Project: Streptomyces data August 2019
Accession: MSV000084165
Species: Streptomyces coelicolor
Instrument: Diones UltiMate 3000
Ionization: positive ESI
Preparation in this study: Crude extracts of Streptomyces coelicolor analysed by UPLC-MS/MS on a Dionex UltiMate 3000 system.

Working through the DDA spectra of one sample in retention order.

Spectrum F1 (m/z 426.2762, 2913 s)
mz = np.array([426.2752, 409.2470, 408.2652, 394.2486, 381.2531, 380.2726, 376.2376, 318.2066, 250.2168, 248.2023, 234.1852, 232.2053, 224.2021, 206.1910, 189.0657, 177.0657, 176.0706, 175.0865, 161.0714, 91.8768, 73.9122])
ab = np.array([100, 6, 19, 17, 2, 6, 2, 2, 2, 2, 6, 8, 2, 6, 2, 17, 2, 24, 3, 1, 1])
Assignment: Level 4: C25H35N3O3 | [M+H]+.
Annotated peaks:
  426.2752 precursor
  408.2652 C25H34N3O2+ loss of H2O
  394.2486 C24H32N3O2+ loss of CH4O
  381.2531 C24H33N2O2+ loss of CH3NO
  380.2726 C24H34N3O+ loss of CH2O2
  376.2376 C24H30N3O+ loss of CH6O2
  318.2066 C19H28NO3+
  250.2168 C16H28NO+
  248.2023 C16H26NO+
  234.1852 C15H24NO+
  232.2053 C16H26N+
  224.2021 C14H26NO+
  206.1910 C14H24N+
  189.0657 C10H9N2O2+
  177.0657 C9H9N2O2+
  176.0706 C10H10NO2+
  175.0865 C10H11N2O+
  161.0714 C9H9N2O+

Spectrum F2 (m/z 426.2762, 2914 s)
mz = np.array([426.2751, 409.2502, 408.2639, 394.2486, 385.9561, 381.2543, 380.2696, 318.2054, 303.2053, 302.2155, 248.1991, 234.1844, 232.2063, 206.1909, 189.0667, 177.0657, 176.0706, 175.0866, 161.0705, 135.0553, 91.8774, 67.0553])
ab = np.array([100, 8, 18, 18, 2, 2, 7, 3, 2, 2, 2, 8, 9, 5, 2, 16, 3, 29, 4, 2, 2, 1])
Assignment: Level 4: C25H35N3O3 | [M+H]+.
Annotated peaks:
  426.2751 precursor
  409.2502 C25H33N2O3+ loss of NH3
  408.2639 C25H34N3O2+ loss of H2O
  394.2486 C24H32N3O2+ loss of CH4O
  381.2543 C24H33N2O2+ loss of CH3NO
  380.2696 C24H34N3O+ loss of CH2O2
  318.2054 C19H28NO3+
  232.2063 C16H26N+
  206.1909 C14H24N+
  189.0667 C10H9N2O2+
  177.0657 C9H9N2O2+
  176.0706 C10H10NO2+
  175.0866 C10H11N2O+
  161.0705 C9H9N2O+
  135.0553 C7H7N2O+
  67.0553 C5H7+

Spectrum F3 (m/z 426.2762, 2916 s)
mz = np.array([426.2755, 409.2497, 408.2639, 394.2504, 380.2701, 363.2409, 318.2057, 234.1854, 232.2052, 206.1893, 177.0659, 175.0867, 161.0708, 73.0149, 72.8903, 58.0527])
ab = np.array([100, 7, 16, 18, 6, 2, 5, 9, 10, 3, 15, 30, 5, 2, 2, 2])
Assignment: Formula only (level 4): C25H35N3O3, [M+H]+.
Annotated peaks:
  426.2755 precursor
  409.2497 C25H33N2O3+ loss of NH3
  408.2639 C25H34N3O2+ loss of H2O
  394.2504 C24H32N3O2+ loss of CH4O
  380.2701 C24H34N3O+ loss of CH2O2
  318.2057 C19H28NO3+
  234.1854 C15H24NO+
  232.2052 C16H26N+
  177.0659 C9H9N2O2+
  175.0867 C10H11N2O+
  161.0708 C9H9N2O+

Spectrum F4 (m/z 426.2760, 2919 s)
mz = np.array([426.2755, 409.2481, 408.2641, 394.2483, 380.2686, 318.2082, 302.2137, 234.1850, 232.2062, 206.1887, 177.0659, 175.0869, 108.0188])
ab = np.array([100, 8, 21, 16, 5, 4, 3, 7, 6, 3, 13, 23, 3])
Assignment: Level 4: C25H35N3O3 | [M+H]+.
Annotated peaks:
  426.2755 precursor
  409.2481 C25H33N2O3+ loss of NH3
  408.2641 C25H34N3O2+ loss of H2O
  394.2483 C24H32N3O2+ loss of CH4O
  380.2686 C24H34N3O+ loss of CH2O2
  318.2082 C19H28NO3+
  302.2137 C19H28NO2+
  234.1850 C15H24NO+
  232.2062 C16H26N+
  177.0659 C9H9N2O2+
  175.0869 C10H11N2O+
  108.0188 C4H2N3O+

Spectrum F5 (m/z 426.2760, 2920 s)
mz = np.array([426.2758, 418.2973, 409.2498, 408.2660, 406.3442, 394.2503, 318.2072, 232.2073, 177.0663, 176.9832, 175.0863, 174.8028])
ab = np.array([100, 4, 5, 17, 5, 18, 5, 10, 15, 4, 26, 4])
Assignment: Formula C25H35N3O3 ([M+H]+), rings plus double bonds: 10. No structure assigned.
Annotated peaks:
  426.2758 precursor
  409.2498 C25H33N2O3+ loss of NH3
  408.2660 C25H34N3O2+ loss of H2O
  394.2503 C24H32N3O2+ loss of CH4O
  318.2072 C19H28NO3+
  232.2073 C16H26N+
  177.0663 C9H9N2O2+
  175.0863 C10H11N2O+

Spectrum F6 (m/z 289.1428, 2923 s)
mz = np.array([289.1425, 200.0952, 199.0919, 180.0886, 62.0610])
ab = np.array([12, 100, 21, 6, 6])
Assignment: No confident match or formula.

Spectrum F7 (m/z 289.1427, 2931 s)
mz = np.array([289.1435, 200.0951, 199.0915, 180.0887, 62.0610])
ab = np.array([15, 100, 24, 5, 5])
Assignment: Unassigned.

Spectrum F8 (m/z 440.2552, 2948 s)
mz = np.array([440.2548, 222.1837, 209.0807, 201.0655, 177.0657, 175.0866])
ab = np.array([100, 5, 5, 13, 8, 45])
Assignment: Ion formula C25H34N3O4+; adduct and structure open. Confidence 0.90.
Annotated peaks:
  440.2548 precursor
  209.0807 C11H13O4+
  201.0655 C11H9N2O2+
  177.0657 C9H9N2O2+
  175.0866 C10H11N2O+
Structure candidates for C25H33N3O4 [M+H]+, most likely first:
  C=CC1CN(C(=O)OC(C)(C)C)CCC1C(C)C(=O)Nc1ccnc2ccc(OC)cc12: 0.10
  other: 0.90

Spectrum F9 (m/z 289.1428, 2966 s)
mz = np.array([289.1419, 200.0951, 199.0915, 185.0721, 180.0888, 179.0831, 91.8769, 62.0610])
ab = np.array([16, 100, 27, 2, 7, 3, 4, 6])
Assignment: Unassigned.

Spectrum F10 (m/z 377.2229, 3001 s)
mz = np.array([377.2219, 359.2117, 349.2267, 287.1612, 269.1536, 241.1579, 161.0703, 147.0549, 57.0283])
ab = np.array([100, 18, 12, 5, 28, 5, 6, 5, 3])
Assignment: Best ion formula, uncertain: C24H29N2O2+. Confidence 0.56.
Annotated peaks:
  377.2219 precursor
  359.2117 C24H27N2O+ loss of H2O
  349.2267 C23H29N2O+ loss of CO
  269.1536 C18H21O2+
  241.1579 C17H21O+
  147.0549 C8H7N2O+

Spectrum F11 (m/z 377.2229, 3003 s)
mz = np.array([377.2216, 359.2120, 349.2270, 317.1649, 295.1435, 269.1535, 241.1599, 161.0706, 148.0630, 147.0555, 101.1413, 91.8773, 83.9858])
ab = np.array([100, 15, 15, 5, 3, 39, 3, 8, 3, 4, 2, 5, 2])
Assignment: Formula only (level 4): C24H28N2O2, [M+H]+.
Annotated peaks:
  377.2216 precursor
  359.2120 C24H27N2O+ loss of H2O
  349.2270 C23H29N2O+ loss of CO
  317.1649 C21H21N2O+ loss of C3H8O
  295.1435 C18H19N2O2+ loss of C6H10
  269.1535 C18H21O2+
  241.1599 C17H21O+
  161.0706 C9H9N2O+
  147.0555 C8H7N2O+

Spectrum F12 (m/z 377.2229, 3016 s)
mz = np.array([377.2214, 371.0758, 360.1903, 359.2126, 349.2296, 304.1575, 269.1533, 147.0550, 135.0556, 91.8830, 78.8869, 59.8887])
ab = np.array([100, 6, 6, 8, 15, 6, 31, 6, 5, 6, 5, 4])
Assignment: Best ion formula, uncertain: C24H29N2O2+. Confidence 0.73.
Annotated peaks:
  377.2214 precursor
  359.2126 C24H27N2O+ loss of H2O
  349.2296 C23H29N2O+ loss of CO
  304.1575 C20H20N2O+•
  269.1533 C18H21O2+
  147.0550 C8H7N2O+
  135.0556 C7H7N2O+
